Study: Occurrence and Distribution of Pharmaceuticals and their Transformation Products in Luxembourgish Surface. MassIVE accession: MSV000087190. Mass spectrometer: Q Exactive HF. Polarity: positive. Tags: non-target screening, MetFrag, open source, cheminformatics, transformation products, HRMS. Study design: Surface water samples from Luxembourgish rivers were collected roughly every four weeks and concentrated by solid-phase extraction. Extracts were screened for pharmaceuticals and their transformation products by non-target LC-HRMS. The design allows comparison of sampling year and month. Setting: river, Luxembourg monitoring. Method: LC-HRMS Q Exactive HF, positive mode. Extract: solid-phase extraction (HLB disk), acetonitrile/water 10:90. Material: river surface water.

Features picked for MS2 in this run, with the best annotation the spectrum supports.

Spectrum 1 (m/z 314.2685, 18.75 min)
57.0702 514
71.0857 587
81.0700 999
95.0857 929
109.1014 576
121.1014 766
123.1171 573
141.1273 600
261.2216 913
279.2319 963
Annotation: The ion is C18H36NO3+.
Fragment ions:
  279.2319 C18H31O2+
  261.2216 C18H29O+
  141.1273 C9H17O+
  123.1171 C9H15+
  121.1014 C9H13+
  109.1014 C8H13+
  95.0857 C7H11+
  81.0700 C6H9+
  71.0857 C5H11+
  57.0702 C4H9+

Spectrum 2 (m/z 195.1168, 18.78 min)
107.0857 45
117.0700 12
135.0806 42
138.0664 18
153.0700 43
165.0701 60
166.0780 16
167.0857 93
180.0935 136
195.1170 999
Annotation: The ion is C15H15+.
Fragment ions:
  195.1170 C15H15+ precursor
  180.0935 C14H12+•
  167.0857 C13H11+
  166.0780 C13H10+•
  165.0701 C13H9+
  153.0700 C12H9+
  117.0700 C9H9+
  107.0857 C8H11+

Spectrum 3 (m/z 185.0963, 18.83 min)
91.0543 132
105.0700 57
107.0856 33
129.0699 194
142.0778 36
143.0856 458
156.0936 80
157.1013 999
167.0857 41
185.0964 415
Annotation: The ion is C13H13O+.
Fragment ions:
  185.0964 C13H13O+ precursor
  167.0857 C13H11+
  157.1013 C12H13+
  143.0856 C11H11+
  129.0699 C10H9+
  105.0700 C8H9+
  91.0543 C7H7+

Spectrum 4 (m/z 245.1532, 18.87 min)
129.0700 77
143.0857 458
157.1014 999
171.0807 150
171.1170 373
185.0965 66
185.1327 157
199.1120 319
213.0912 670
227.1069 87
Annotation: The ion is C16H21O2+.
Fragment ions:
  199.1120 C14H15O+
  185.1327 C14H17+
  185.0965 C13H13O+
  171.1170 C13H15+
  171.0807 C12H11O+
  157.1014 C12H13+
  143.0857 C11H11+
  129.0700 C10H9+

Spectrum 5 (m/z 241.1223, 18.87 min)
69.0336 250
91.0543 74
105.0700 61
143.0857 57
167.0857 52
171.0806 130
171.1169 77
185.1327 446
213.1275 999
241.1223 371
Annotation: The ion is C16H17O2+.
Fragment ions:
  241.1223 C16H17O2+ precursor
  213.1275 C15H17O+
  185.1327 C14H17+
  171.1169 C13H15+
  171.0806 C12H11O+
  167.0857 C13H11+
  143.0857 C11H11+
  105.0700 C8H9+
  91.0543 C7H7+
  69.0336 C4H5O+

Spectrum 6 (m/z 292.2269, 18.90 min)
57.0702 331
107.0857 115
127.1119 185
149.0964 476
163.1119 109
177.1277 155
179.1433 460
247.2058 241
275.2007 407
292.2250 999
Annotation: No annotation.

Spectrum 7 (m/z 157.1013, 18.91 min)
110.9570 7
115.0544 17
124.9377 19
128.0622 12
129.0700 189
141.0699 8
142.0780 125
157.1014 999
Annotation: The ion is C12H13+. May be an in-source fragment of 4.
Fragment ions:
  157.1014 C12H13+ precursor
  142.0780 C11H10+•
  141.0699 C11H9+
  129.0700 C10H9+
  115.0544 C9H7+

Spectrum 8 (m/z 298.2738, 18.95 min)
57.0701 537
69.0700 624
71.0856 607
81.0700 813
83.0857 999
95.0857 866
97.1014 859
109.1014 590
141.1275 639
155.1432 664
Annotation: The ion is C18H36NO2+.
Fragment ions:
  155.1432 C10H19O+
  141.1275 C9H17O+
  109.1014 C8H13+
  97.1014 C7H13+
  95.0857 C7H11+
  83.0857 C6H11+
  81.0700 C6H9+
  71.0856 C5H11+
  69.0700 C5H9+
  57.0701 C4H9+

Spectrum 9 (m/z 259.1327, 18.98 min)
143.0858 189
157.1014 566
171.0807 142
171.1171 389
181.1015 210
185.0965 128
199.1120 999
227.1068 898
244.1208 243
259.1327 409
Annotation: The ion is C16H19O3+.
Fragment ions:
  259.1327 C16H19O3+ precursor
  227.1068 C15H15O2+
  199.1120 C14H15O+
  185.0965 C13H13O+
  181.1015 C14H13+
  171.1171 C13H15+
  171.0807 C12H11O+
  157.1014 C12H13+
  143.0858 C11H11+

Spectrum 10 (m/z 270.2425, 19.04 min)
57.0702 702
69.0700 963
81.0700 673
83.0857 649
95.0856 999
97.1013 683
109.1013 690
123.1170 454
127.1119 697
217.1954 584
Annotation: The ion is C16H32NO2+.
Fragment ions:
  217.1954 C16H25+
  127.1119 C8H15O+
  123.1170 C9H15+
  109.1013 C8H13+
  97.1013 C7H13+
  95.0856 C7H11+
  83.0857 C6H11+
  81.0700 C6H9+
  69.0700 C5H9+
  57.0702 C4H9+

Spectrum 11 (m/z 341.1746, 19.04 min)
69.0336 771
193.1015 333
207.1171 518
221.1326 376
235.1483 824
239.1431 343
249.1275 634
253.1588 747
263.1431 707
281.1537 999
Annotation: The ion is best explained as C21H25O4+.
Fragment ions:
  281.1537 C19H21O2+
  263.1431 C19H19O+
  253.1588 C18H21O+
  249.1275 C18H17O+
  239.1431 C17H19O+
  235.1483 C18H19+
  221.1326 C17H17+
  207.1171 C16H15+
  193.1015 C15H13+
  69.0336 C4H5O+

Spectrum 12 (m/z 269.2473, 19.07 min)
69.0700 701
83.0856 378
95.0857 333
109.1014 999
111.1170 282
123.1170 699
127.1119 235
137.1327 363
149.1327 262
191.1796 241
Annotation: Ion C17H33O2+, likely [M+H]+ of C17H32O2; structure open.
Candidates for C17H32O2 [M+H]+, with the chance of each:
  CC(O)CC1C(C)(O)CCC2C(C)(C)CCCC21C (0.16)
  something else (0.84)
Fragment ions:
  191.1796 C14H23+
  137.1327 C10H17+
  127.1119 C8H15O+
  123.1170 C9H15+
  111.1170 C8H15+
  109.1014 C8H13+
  95.0857 C7H11+
  83.0856 C6H11+
  69.0700 C5H9+

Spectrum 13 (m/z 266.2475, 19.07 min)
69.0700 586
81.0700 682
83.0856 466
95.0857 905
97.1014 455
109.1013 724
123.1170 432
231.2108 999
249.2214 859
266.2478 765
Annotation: The ion is C17H32NO+.
Fragment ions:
  266.2478 C17H32NO+ precursor
  249.2214 C17H29O+
  231.2108 C17H27+
  123.1170 C9H15+
  109.1013 C8H13+
  97.1014 C7H13+
  95.0857 C7H11+
  83.0856 C6H11+
  81.0700 C6H9+
  69.0700 C5H9+

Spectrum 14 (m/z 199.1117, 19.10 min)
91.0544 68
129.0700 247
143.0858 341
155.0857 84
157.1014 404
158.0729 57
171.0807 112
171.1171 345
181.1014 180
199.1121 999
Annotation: The ion is C14H15O+.
Fragment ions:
  199.1121 C14H15O+ precursor
  181.1014 C14H13+
  171.1171 C13H15+
  171.0807 C12H11O+
  158.0729 C11H10O+•
  157.1014 C12H13+
  155.0857 C12H11+
  143.0858 C11H11+
  129.0700 C10H9+
  91.0544 C7H7+

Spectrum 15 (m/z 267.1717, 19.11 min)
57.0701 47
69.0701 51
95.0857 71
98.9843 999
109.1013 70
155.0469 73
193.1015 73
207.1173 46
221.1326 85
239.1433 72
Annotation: The ion is C17H24NaO+. This ion alone may not settle the call.
Fragment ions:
  155.0469 C9H8NaO+
  109.1013 C8H13+
  95.0857 C7H11+
  69.0701 C5H9+
  57.0701 C4H9+

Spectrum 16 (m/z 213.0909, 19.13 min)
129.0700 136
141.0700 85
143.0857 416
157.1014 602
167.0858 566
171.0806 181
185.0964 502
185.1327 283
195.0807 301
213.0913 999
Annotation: The ion is C14H13O2+.
Fragment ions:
  213.0913 C14H13O2+ precursor
  195.0807 C14H11O+
  185.0964 C13H13O+
  171.0806 C12H11O+
  167.0858 C13H11+
  157.1014 C12H13+
  143.0857 C11H11+
  141.0700 C11H9+
  129.0700 C10H9+

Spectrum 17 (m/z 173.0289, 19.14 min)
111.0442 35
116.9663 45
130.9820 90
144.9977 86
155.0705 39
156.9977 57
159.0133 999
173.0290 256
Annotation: No confident match or formula.

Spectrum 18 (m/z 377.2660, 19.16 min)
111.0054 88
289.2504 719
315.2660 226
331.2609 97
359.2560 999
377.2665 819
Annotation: Ion C21H38NaO4+, likely [M+Na]+ of C21H38O4; structure open.
Candidates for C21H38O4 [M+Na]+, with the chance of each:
  Rioprostil, CCCCC(C)(O)CC=CC1C(O)CC(=O)C1CCCCCCCO (0.12)
  CCCCC(CC)CC(C)=CC1(CC)CC(CC)C(CC(=O)O)OO1 (0.06)
  something else (0.82)
Fragment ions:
  377.2665 C21H38NaO4+ precursor
  359.2560 C21H36NaO3+
  331.2609 C20H36NaO2+
  315.2660 C20H36NaO+
  289.2504 C18H34NaO+
  111.0054 C3H4NaO3+

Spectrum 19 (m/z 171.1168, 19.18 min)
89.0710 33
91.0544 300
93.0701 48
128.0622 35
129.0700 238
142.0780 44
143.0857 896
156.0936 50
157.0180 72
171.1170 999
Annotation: The ion is C13H15+.
Fragment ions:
  171.1170 C13H15+ precursor
  143.0857 C11H11+
  129.0700 C10H9+
  93.0701 C7H9+
  91.0544 C7H7+

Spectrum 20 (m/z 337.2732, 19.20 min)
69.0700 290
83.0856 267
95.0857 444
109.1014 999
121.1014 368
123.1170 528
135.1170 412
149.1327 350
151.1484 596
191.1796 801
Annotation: The ion is C21H37O3+.
Fragment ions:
  191.1796 C14H23+
  151.1484 C11H19+
  149.1327 C11H17+
  135.1170 C10H15+
  123.1170 C9H15+
  121.1014 C9H13+
  109.1014 C8H13+
  95.0857 C7H11+
  83.0856 C6H11+
  69.0700 C5H9+

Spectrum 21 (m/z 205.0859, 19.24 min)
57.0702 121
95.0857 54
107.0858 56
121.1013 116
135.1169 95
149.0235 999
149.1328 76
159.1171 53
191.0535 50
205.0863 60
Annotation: The ion is C12H13O3+. Likely class: Benzene and substituted derivatives.
Fragment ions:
  205.0863 C12H13O3+ precursor
  149.0235 C8H5O3+
  121.1013 C9H13+
  107.0858 C8H11+
  57.0702 C4H9+

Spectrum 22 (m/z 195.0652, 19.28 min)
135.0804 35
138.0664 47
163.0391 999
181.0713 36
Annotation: Ion C10H11O4+, likely [M+H]+ of C10H10O4; structure open.
Candidates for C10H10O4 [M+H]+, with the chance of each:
  Dimethyl phthalate, COC(=O)c1ccccc1C(=O)OC (0.30)
  something else (0.70)
Fragment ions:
  163.0391 C9H7O3+

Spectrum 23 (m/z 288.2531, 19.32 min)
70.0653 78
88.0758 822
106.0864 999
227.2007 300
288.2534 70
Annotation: Putatively Lauryl diethanolamide (C16H33NO3, [M+H]+): CCCCCCCCCCCC(=O)N(CCO)CCO Chain, branch and double-bond positions are not determined.
Fragment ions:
  288.2534 C16H34NO3+ precursor
  227.2007 C14H27O2+
  106.0864 C4H12NO2+
  88.0758 C4H10NO+
  70.0653 C4H8N+

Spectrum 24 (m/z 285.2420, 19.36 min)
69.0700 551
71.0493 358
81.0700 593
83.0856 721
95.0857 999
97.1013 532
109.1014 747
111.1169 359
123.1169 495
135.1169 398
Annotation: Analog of Methyl 12-hydroxyoctadecanoate (CCCCCCC(O)CCCCCCCCCCC(=O)OC); mass difference -30.0470, -C2H6. 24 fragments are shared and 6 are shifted. So [M+H]+ of C17H32O3. Treat the relationship as a lead only.
Fragment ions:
  135.1169 C10H15+
  123.1169 C9H15+
  111.1169 C8H15+
  109.1014 C8H13+
  97.1013 C7H13+
  95.0857 C7H11+
  83.0856 C6H11+
  81.0700 C6H9+
  71.0493 C4H7O+
  69.0700 C5H9+

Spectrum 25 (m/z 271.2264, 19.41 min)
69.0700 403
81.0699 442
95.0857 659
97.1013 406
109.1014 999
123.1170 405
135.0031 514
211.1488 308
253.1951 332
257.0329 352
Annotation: The ion is C16H31O3+.
Fragment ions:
  123.1170 C9H15+
  109.1014 C8H13+
  97.1013 C7H13+
  95.0857 C7H11+
  81.0699 C6H9+
  69.0700 C5H9+

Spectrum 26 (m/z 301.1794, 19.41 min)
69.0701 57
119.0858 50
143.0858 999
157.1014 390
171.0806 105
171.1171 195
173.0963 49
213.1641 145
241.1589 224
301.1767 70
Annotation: The ion is C19H25O3+.
Fragment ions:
  241.1589 C17H21O+
  213.1641 C16H21+
  173.0963 C12H13O+
  171.1171 C13H15+
  171.0806 C12H11O+
  157.1014 C12H13+
  143.0858 C11H11+
  119.0858 C9H11+
  69.0701 C5H9+

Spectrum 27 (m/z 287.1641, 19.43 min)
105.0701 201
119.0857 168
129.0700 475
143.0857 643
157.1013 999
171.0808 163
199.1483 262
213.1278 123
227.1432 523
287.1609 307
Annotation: The ion is C18H23O3+.
Fragment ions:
  227.1432 C16H19O+
  213.1278 C15H17O+
  199.1483 C15H19+
  171.0808 C12H11O+
  157.1013 C12H13+
  143.0857 C11H11+
  129.0700 C10H9+
  119.0857 C9H11+
  105.0701 C8H9+

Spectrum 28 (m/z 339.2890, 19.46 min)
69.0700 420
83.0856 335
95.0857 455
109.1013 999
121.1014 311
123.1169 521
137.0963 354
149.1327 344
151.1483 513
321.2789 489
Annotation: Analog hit: MG 16:1 | [M+H-H2O]+ | delta +28.0313 | +C2H4. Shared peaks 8, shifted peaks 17. That gives C21H39O3+. The scaffold is a hypothesis.
Fragment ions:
  151.1483 C11H19+
  149.1327 C11H17+
  123.1169 C9H15+
  121.1014 C9H13+
  109.1013 C8H13+
  95.0857 C7H11+
  83.0856 C6H11+
  69.0700 C5H9+

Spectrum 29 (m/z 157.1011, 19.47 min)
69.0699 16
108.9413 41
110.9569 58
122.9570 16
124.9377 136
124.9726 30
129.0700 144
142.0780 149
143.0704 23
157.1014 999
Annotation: The ion is C12H13+.
Fragment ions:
  157.1014 C12H13+ precursor
  142.0780 C11H10+•
  129.0700 C10H9+
  69.0699 C5H9+

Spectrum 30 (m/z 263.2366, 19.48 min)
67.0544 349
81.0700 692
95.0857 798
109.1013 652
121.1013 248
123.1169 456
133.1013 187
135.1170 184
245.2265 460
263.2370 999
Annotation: The ion is C18H31O+. Likely class: Fatty Acyls.
Fragment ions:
  263.2370 C18H31O+ precursor
  245.2265 C18H29+
  135.1170 C10H15+
  133.1013 C10H13+
  123.1169 C9H15+
  121.1013 C9H13+
  109.1013 C8H13+
  95.0857 C7H11+
  81.0700 C6H9+
  67.0544 C5H7+

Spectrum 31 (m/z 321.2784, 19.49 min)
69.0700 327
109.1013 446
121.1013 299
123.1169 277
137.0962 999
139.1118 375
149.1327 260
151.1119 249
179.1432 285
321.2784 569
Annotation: The ion is C21H37O2+. Co-elutes with 28, which gives this ion as a fragment: possibly formed in the source.
Fragment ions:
  321.2784 C21H37O2+ precursor
  179.1432 C12H19O+
  151.1119 C10H15O+
  149.1327 C11H17+
  139.1118 C9H15O+
  137.0962 C9H13O+
  123.1169 C9H15+
  121.1013 C9H13+
  109.1013 C8H13+
  69.0700 C5H9+

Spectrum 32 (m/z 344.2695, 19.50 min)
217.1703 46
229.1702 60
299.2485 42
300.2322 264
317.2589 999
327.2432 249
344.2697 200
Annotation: The ion is C21H34N3O+.
Fragment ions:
  344.2697 C21H34N3O+ precursor
  327.2432 C21H31N2O+
  317.2589 C20H33N2O+
  300.2322 C20H30NO+
  299.2485 C20H31N2+
  229.1702 C15H21N2+
  217.1703 C14H21N2+

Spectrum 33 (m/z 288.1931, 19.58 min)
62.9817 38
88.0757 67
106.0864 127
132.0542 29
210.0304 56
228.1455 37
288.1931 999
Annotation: The ion is C16H27NNaO2+. This ion alone may not settle the call.
Fragment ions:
  288.1931 C16H27NNaO2+ precursor
  106.0864 C4H12NO2+
  88.0757 C4H10NO+

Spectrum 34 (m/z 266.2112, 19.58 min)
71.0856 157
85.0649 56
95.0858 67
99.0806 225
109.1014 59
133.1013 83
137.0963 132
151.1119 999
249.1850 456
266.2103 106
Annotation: The ion is C16H28NO2+.
Fragment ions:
  266.2103 C16H28NO2+ precursor
  249.1850 C16H25O2+
  151.1119 C10H15O+
  137.0963 C9H13O+
  133.1013 C10H13+
  109.1014 C8H13+
  99.0806 C6H11O+
  95.0858 C7H11+
  85.0649 C5H9O+
  71.0856 C5H11+

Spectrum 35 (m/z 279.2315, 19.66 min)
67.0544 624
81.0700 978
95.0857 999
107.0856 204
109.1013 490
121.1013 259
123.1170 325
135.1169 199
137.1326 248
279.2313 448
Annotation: The ion is C18H31O2+.
Fragment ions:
  279.2313 C18H31O2+ precursor
  137.1326 C10H17+
  135.1169 C10H15+
  123.1170 C9H15+
  121.1013 C9H13+
  109.1013 C8H13+
  107.0856 C8H11+
  95.0857 C7H11+
  81.0700 C6H9+
  67.0544 C5H7+

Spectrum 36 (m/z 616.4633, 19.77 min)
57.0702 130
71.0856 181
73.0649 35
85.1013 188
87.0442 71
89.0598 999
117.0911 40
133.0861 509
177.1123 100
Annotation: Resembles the [M+NH4]+ spectrum of Polidocanol (CCCCCCCCCCCCOCCOCCOCCOCCOCCOCCOCCOCCOCCO, m/z 600.4681); the precursor differs by +O. (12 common, 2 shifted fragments) So [M+NH4]+ of C30H62O11. Probably an extra oxygen (hydroxylated or oxidized form); the site is not known. The link is tentative.
Fragment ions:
  177.1123 C8H17O4+
  133.0861 C6H13O3+
  117.0911 C6H13O2+
  89.0598 C4H9O2+
  87.0442 C4H7O2+
  85.1013 C6H13+
  73.0649 C4H9O+
  71.0856 C5H11+
  57.0702 C4H9+

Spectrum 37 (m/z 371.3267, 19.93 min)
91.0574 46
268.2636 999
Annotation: The ion is C21H43N2O3+.
Fragment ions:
  268.2636 C17H34NO+

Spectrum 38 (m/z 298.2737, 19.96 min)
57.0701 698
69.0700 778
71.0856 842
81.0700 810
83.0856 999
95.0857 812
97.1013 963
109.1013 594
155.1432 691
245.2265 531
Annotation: The ion is C18H36NO2+. Likely class: Fatty Acyls.
Fragment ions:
  245.2265 C18H29+
  155.1432 C10H19O+
  109.1013 C8H13+
  97.1013 C7H13+
  95.0857 C7H11+
  83.0856 C6H11+
  81.0700 C6H9+
  71.0856 C5H11+
  69.0700 C5H9+
  57.0701 C4H9+
